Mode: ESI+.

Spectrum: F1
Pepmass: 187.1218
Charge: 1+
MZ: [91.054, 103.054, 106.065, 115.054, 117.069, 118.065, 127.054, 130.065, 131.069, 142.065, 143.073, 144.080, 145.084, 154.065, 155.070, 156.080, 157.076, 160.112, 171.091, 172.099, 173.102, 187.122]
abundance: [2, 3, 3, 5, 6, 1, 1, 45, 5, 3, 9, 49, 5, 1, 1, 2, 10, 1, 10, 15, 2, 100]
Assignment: Likely formula C12H14N2 ([M+H]+, ion C12H15N2+). RT = 197 s.
Peak assignments: 187.122 = C12H15N2+ (precursor); 172.099 = C11H12N2+•; 171.091 = C11H11N2+ (CH4 lost); 157.076 = C10H9N2+ (C2H6 lost); 144.080 = C10H10N+ (C2H5N lost); 143.073 = C10H9N+•; 142.065 = C10H8N+ (C2H7N lost); 130.065 = C9H8N+ (C3H7N lost); 117.069 = C9H9+ (C3H6N2 lost); 115.054 = C9H7+ (C3H8N2 lost); 106.065 = C7H8N+ (C5H7N lost); 103.054 = C8H7+ (C4H8N2 lost); 91.054 = C7H7+ (C5H8N2 lost)

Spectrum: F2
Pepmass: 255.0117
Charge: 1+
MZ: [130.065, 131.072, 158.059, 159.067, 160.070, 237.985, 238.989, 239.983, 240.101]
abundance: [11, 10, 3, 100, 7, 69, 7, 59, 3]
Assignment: Likely formula C10H11BrN2O ([M+H]+, ion C10H12BrN2O+). Likely class: Indoles and derivatives. RT = 207 s.
Peak assignments: 237.985 = C10H9BrNO+ (NH3 lost); 159.067 = C10H9NO+•; 131.072 = C9H9N+•; 130.065 = C9H8N+
Structure candidates for C10H11BrN2O [M+H]+, most likely first: 0.14 NCCc1c[nH]c2cc(Br)c(O)cc12 (in silico); 0.12 3-(2-aminoethyl)-4-bromo-1H-indol-5-ol, NCCc1c[nH]c2ccc(O)c(Br)c12; 0.03 3-(2-aminoethyl)-5-bromo-1H-indol-6-ol, NCCc1c[nH]c2cc(O)c(Br)cc12 (in silico); 0.71 other

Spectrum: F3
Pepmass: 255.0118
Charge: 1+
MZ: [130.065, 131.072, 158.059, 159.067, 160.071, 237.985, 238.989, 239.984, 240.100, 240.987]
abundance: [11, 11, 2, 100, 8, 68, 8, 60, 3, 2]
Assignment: Likely formula C10H11BrN2O ([M+H]+, ion C10H12BrN2O+). RT = 237 s.
Peak assignments: 237.985 = C10H9BrNO+ (NH3 lost); 159.067 = C10H9NO+•; 131.072 = C9H9N+•; 130.065 = C9H8N+
Structure candidates for C10H11BrN2O [M+H]+, most likely first: 0.14 NCCc1c[nH]c2cc(Br)c(O)cc12 (in silico); 0.12 3-(2-aminoethyl)-4-bromo-1H-indol-5-ol, NCCc1c[nH]c2ccc(O)c(Br)c12; 0.03 3-(2-aminoethyl)-5-bromo-1H-indol-6-ol, NCCc1c[nH]c2cc(O)c(Br)cc12 (in silico); 0.71 other

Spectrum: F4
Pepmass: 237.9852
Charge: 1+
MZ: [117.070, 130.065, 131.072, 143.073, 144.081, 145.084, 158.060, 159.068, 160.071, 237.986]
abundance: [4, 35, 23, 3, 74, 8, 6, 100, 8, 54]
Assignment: Likely formula C10H8BrNO ([M+H]+, ion C10H9BrNO+). RT = 252 s.
Peak assignments: 237.986 = C10H9BrNO+ (precursor); 159.068 = C10H9NO+•; 158.060 = C10H8NO+ (HBr lost); 131.072 = C9H9N+•; 130.065 = C9H8N+
Structure candidates for C10H8BrNO [M+H]+, most likely first: 0.27 Tilbroquinol, Cc1cc(Br)c(O)c2ncccc12; 0.12 2-(bromomethyl)-1H-quinolin-4-one, O=c1cc(CBr)[nH]c2ccccc12; 0.61 other

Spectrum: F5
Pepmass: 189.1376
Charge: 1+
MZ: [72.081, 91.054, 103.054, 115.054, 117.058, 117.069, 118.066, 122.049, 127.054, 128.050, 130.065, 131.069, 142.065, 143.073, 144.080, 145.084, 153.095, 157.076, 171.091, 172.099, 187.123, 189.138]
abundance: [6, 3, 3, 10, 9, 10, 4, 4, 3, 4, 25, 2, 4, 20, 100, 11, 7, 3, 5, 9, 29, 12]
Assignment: Likely formula C12H16N2 ([M+H]+, ion C12H17N2+). RT = 266 s.
Peak assignments: 189.138 = C12H17N2+ (precursor); 144.080 = C10H10N+ (C2H7N lost); 143.073 = C10H9N+•; 130.065 = C9H8N+ (C3H9N lost); 117.069 = C9H9+ (C3H8N2 lost); 115.054 = C9H7+ (C3H10N2 lost); 72.081 = C4H10N+

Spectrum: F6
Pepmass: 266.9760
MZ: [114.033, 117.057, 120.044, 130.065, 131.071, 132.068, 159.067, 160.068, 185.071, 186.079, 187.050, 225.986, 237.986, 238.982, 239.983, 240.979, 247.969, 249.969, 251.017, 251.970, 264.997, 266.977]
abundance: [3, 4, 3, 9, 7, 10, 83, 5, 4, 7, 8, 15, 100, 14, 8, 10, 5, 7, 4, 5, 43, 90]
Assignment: Unknown. RT = 267 s

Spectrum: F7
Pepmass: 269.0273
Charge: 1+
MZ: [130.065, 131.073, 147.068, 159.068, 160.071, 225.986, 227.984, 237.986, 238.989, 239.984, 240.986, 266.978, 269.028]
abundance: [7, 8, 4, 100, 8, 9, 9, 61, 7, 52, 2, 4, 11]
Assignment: Likely formula C11H13BrN2O ([M+H]+, ion C11H14BrN2O+). RT = 271 s.
Peak assignments: 269.028 = C11H14BrN2O+ (precursor); 237.986 = C10H9BrNO+ (CH5N lost); 225.986 = C9H9BrNO+ (C2H5N lost); 159.068 = C10H9NO+•; 130.065 = C9H8N+

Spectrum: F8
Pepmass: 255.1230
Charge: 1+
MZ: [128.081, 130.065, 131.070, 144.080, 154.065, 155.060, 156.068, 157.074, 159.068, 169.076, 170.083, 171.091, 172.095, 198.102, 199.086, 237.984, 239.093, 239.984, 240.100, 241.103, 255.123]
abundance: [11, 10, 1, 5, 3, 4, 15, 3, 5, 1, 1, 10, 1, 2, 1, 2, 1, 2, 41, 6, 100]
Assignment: Likely formula C14H14N4O ([M+H]+, ion C14H15N4O+). RT = 283 s.
Peak assignments: 255.123 = C14H15N4O+ (precursor); 240.100 = C13H12N4O+•; 198.102 = C12H12N3+ (C2H3NO lost); 171.091 = C11H11N2+ (C3H4N2O lost); 159.068 = C10H9NO+•; 156.068 = C10H8N2+•; 155.060 = C10H7N2+; 154.065 = C11H8N+; 144.080 = C10H10N+; 130.065 = C9H8N+; 128.081 = C5H10N3O+
Structure candidates for C14H14N4O [M+H]+, most likely first: 0.30 [H]N=C1N(C)C(=O)C(=Cc2c[nH]c3ccccc23)N1C; 0.20 CN=C1N=C(O)C(=Cc2c[nH]c3ccccc23)N1C; 0.11 CNc1nc(C=C2C=Nc3ccccc32)c(O)n1C; 0.39 other

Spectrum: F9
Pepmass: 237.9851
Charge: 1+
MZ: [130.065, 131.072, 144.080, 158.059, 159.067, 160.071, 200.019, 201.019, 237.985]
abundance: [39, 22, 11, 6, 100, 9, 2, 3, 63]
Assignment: Likely formula C10H8BrNO ([M+H]+, ion C10H9BrNO+). RT = 283 s.
Peak assignments: 237.985 = C10H9BrNO+ (precursor); 159.067 = C10H9NO+•; 158.059 = C10H8NO+ (HBr lost); 131.072 = C9H9N+•; 130.065 = C9H8N+
Structure candidates for C10H8BrNO [M+H]+, most likely first: 0.27 Tilbroquinol, Cc1cc(Br)c(O)c2ncccc12; 0.12 2-(bromomethyl)-1H-quinolin-4-one, O=c1cc(CBr)[nH]c2ccccc12; 0.61 other

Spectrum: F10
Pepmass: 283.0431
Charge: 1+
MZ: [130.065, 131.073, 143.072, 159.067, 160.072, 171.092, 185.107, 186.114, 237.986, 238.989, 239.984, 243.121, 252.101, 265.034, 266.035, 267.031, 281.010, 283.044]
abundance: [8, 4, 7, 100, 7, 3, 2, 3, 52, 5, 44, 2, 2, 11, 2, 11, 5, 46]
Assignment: Likely formula C12H15BrN2O ([M+H]+, ion C12H16BrN2O+). RT = 284 s.
Peak assignments: 283.044 = C12H16BrN2O+ (precursor); 265.034 = C12H14BrN2+ (H2O lost); 237.986 = C10H9BrNO+ (C2H7N lost); 159.067 = C10H9NO+•; 130.065 = C9H8N+

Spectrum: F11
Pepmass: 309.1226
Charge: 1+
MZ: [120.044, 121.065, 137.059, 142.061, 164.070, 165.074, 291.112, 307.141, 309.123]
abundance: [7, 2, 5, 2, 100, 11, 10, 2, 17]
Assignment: Likely formula C18H16N2O3 ([M+H]+, ion C18H17N2O3+). RT = 287 s.
Peak assignments: 309.123 = C18H17N2O3+ (precursor); 291.112 = C18H15N2O2+ (H2O lost); 164.070 = C9H10NO2+; 137.059 = C8H9O2+; 120.044 = C7H6NO+

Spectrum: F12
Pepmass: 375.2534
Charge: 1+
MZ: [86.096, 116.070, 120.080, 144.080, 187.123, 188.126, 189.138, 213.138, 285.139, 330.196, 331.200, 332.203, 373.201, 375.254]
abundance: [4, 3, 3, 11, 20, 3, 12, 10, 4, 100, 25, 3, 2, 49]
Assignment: Likely formula C24H30N4 ([M+H]+, ion C24H31N4+). RT = 290 s.
Peak assignments: 375.254 = C24H31N4+ (precursor); 330.196 = C22H24N3+ (C2H7N lost); 213.138 = C14H17N2+; 189.138 = C12H17N2+; 187.123 = C12H15N2+; 144.080 = C10H10N+
Structure candidates for C24H30N4 [M+H]+, most likely first: 0.06 CN(C)CCc1cn(C23CCN(C)C2N(C)c2ccccc23)c2ccccc12 (in silico); 0.06 CN(C)CCc1c(-c2[nH]c3ccccc3c2CCN(C)C)[nH]c2ccccc12; 0.04 CN(C)Cc1cccc2[nH]cc(CCN(C)CCc3c[nH]c4ccccc34)c12; 0.03 CN(C)CCc1cn(-c2cccc3[nH]cc(CCN(C)C)c23)c2ccccc12 (in silico); 0.81 other

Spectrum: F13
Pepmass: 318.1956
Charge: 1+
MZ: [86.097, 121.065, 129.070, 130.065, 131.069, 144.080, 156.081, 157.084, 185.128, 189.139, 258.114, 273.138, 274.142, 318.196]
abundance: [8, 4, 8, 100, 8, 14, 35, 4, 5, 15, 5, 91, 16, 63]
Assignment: Ion formula C21H24N3+; adduct and structure open. RT = 291 s.
Peak assignments: 318.196 = C21H24N3+ (precursor); 273.138 = C19H17N2+ (C2H7N lost); 189.139 = C12H17N2+; 156.081 = C11H10N+; 144.080 = C10H10N+; 130.065 = C9H8N+; 129.070 = C10H9+; 86.097 = C5H12N+

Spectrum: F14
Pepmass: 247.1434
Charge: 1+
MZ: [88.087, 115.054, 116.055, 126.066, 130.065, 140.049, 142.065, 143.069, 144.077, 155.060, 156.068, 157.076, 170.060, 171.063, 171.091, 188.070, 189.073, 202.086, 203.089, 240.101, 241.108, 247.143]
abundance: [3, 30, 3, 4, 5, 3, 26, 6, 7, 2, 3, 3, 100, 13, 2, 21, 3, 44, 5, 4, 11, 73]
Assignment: Ion formula C14H19N2O2+; adduct and structure open. Likely class: Indoles and derivatives. RT = 296 s.
Peak assignments: 247.143 = C14H19N2O2+ (precursor); 202.086 = C12H12NO2+ (C2H7N lost); 188.070 = C11H10NO2+ (C3H9N lost); 170.060 = C11H8NO+ (C3H11NO lost); 142.065 = C10H8N+; 130.065 = C9H8N+; 115.054 = C9H7+

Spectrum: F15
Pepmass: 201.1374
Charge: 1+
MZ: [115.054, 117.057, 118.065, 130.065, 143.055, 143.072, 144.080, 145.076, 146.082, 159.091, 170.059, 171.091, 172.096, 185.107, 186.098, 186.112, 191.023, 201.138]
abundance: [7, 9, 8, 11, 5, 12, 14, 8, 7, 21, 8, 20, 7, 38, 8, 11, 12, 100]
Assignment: Ion formula C13H17N2+; adduct and structure open. RT = 297 s.
Peak assignments: 201.138 = C13H17N2+ (precursor); 185.107 = C12H13N2+ (CH4 lost); 171.091 = C11H11N2+ (C2H6 lost); 159.091 = C10H11N2+ (C3H6 lost); 145.076 = C9H9N2+ (C4H8 lost); 144.080 = C10H10N+ (C3H7N lost); 143.072 = C10H9N+•; 130.065 = C9H8N+ (C4H9N lost); 118.065 = C8H8N+ (C5H9N lost); 117.057 = C8H7N+•; 115.054 = C9H7+ (C4H10N2 lost)

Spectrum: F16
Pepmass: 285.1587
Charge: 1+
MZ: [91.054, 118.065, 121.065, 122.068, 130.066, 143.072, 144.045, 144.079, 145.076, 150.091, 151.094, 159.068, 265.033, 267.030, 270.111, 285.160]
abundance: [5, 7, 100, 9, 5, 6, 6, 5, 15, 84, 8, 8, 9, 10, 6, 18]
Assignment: Likely formula C17H20N2O2 ([M+H]+, ion C17H21N2O2+). RT = 300 s.
Peak assignments: 285.160 = C17H21N2O2+ (precursor); 150.091 = C9H12NO+; 145.076 = C9H9N2+; 130.066 = C9H8N+; 121.065 = C8H9O+; 118.065 = C8H8N+; 91.054 = C7H7+

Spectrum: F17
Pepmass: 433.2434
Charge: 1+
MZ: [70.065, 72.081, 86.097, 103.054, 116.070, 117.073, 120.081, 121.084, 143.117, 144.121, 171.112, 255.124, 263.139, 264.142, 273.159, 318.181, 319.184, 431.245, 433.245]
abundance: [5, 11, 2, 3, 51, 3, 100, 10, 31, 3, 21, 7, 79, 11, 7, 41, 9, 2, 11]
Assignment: Likely formula C22H32N4O5 ([M+H]+, ion C22H33N4O5+). RT = 306 s.
Peak assignments: 433.245 = C22H33N4O5+ (precursor); 318.181 = C17H24N3O3+; 273.159 = C16H21N2O2+; 263.139 = C14H19N2O3+; 255.124 = C14H15N4O+; 171.112 = C8H15N2O2+; 143.117 = C7H15N2O+; 120.081 = C8H10N+; 116.070 = C5H10NO2+; 72.081 = C4H10N+; 70.065 = C4H8N+
Structure candidates for C22H32N4O5 [M+H]+, most likely first: 0.09 CC(C)CC(NC(=O)CN)C(=O)NC(Cc1ccccc1)C(=O)N1CCCC1C(=O)O (in silico); 0.05 CCC(C)C(NC(=O)CN)C(=O)NC(Cc1ccccc1)C(=O)N1CCCC1C(=O)O (in silico); 0.86 other

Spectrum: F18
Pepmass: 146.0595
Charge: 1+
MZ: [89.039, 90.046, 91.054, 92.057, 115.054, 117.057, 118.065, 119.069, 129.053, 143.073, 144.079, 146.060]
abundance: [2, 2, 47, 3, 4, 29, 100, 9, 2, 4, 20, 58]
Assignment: Ion formula C9H8NO+; adduct and structure open. RT = 309 s.
Peak assignments: 146.060 = C9H8NO+ (precursor); 118.065 = C8H8N+ (CO lost); 117.057 = C8H7N+•; 91.054 = C7H7+ (C2HNO lost)

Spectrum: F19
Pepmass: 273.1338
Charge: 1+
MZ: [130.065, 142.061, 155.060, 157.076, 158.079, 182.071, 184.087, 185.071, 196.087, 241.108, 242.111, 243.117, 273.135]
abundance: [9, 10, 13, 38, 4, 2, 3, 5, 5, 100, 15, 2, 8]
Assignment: Ion formula probably C14H17N4O2+. This ion alone may not settle the call. RT = 310 s.
Peak assignments: 273.135 = C14H17N4O2+ (precursor); 241.108 = C13H13N4O+ (CH4O lost); 196.087 = C12H10N3+ (C2H7NO2 lost); 185.071 = C11H9N2O+ (C3H8N2O lost); 157.076 = C10H9N2+; 155.060 = C10H7N2+; 142.061 = C5H8N3O2+; 130.065 = C9H8N+

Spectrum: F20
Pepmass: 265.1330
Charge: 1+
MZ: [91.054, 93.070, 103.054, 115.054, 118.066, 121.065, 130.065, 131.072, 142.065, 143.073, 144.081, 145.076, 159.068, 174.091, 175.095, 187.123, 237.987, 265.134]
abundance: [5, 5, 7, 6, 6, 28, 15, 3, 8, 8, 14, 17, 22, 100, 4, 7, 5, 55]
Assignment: Likely formula C17H16N2O ([M+H]+, ion C17H17N2O+). RT = 311 s.
Peak assignments: 265.134 = C17H17N2O+ (precursor); 174.091 = C11H12NO+ (C6H5N lost); 159.068 = C10H9NO+•; 145.076 = C9H9N2+; 144.081 = C10H10N+; 142.065 = C10H8N+; 130.065 = C9H8N+; 121.065 = C8H9O+; 118.066 = C8H8N+; 115.054 = C9H7+; 103.054 = C8H7+; 93.070 = C7H9+; 91.054 = C7H7+

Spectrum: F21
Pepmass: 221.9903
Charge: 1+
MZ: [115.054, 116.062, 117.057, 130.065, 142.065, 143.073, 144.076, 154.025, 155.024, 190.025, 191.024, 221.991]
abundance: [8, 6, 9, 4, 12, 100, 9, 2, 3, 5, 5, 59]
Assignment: Likely formula C10H8BrN ([M+H]+, ion C10H9BrN+). RT = 314 s.
Peak assignments: 221.991 = C10H9BrN+ (precursor); 143.073 = C10H9N+•; 142.065 = C10H8N+ (HBr lost); 130.065 = C9H8N+ (CHBr lost); 115.054 = C9H7+

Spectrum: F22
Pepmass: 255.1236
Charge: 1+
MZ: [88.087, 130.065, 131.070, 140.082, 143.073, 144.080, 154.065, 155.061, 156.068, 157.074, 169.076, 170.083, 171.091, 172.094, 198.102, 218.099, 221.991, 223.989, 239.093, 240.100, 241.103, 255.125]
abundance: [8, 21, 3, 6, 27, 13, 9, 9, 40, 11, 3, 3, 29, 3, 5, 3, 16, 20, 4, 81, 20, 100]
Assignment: Likely formula C14H14N4O ([M+H]+, ion C14H15N4O+). RT = 317 s.
Peak assignments: 255.125 = C14H15N4O+ (precursor); 240.100 = C13H12N4O+•; 239.093 = C13H11N4O+ (CH4 lost); 198.102 = C12H12N3+ (C2H3NO lost); 171.091 = C11H11N2+ (C3H4N2O lost); 156.068 = C10H8N2+•; 155.061 = C10H7N2+; 154.065 = C11H8N+; 144.080 = C10H10N+; 143.073 = C10H9N+•; 140.082 = C6H10N3O+; 130.065 = C9H8N+
Structure candidates for C14H14N4O [M+H]+, most likely first: 0.30 [H]N=C1N(C)C(=O)C(=Cc2c[nH]c3ccccc23)N1C; 0.20 CN=C1N=C(O)C(=Cc2c[nH]c3ccccc23)N1C; 0.11 CNc1nc(C=C2C=Nc3ccccc32)c(O)n1C; 0.39 other

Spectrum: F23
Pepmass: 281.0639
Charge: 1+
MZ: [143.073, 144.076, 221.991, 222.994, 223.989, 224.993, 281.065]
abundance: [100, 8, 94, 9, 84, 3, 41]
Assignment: Ion formula C13H18BrN2+; adduct and structure open. RT = 317 s.
Peak assignments: 281.065 = C13H18BrN2+ (precursor); 221.991 = C10H9BrN+ (C3H9N lost); 143.073 = C10H9N+•
Structure candidates for C13H18BrN2 [M]+, most likely first: 0.17 2-(5-bromo-1H-indol-3-yl)ethyl-trimethylazanium, C[N+](C)(C)CCc1c[nH]c2ccc(Br)cc12; 0.04 C[N+](C)(C)CCc1c[nH]c2cc(Br)ccc12 (in silico); 0.79 other

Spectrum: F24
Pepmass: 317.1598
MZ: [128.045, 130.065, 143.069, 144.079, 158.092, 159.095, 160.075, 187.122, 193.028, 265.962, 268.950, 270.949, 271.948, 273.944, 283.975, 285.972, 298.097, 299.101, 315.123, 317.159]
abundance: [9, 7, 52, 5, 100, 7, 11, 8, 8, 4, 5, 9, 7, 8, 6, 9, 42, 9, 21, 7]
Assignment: No annotation. RT = 338 s

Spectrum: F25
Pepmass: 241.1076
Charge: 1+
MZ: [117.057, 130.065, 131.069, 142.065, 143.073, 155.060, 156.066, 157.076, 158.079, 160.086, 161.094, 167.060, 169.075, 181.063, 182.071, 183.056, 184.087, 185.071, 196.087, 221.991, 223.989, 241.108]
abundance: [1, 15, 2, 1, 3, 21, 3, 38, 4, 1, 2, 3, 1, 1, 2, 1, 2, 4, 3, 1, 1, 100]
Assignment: Likely formula C13H12N4O ([M+H]+, ion C13H13N4O+). RT = 339 s.
Peak assignments: 241.108 = C13H13N4O+ (precursor); 196.087 = C12H10N3+ (CH3NO lost); 185.071 = C11H9N2O+ (C2H4N2 lost); 184.087 = C11H10N3+ (C2H3NO lost); 182.071 = C11H8N3+ (C2H5NO lost); 167.060 = C11H7N2+ (C2H6N2O lost); 157.076 = C10H9N2+ (C3H4N2O lost); 155.060 = C10H7N2+ (C3H6N2O lost); 130.065 = C9H8N+
Structure candidates for C13H12N4O [M+H]+, most likely first: 0.25 CN1C(=N)NC(=Cc2c[nH]c3ccccc23)C1=O; 0.19 CNc1nc(O)c(C=C2C=Nc3ccccc32)[nH]1; 0.07 5-isoquinolin-4-yl-2-methyliminoimidazolidin-4-one, CN=C1NC(=O)C(c2cncc3ccccc23)N1; 0.05 CN1C(=N)NC(=O)C1=Cc1c[nH]c2ccccc12; 0.44 other

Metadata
Sample origin: Smenospongia (sponge)
Method: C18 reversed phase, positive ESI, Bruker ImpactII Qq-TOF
Setting: Florida Keys
Extract: dichloromethane-methanol (1:1)
Material: frozen sponge tissue
Project: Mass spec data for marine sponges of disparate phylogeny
Keywords: Marine sponge, Natural products
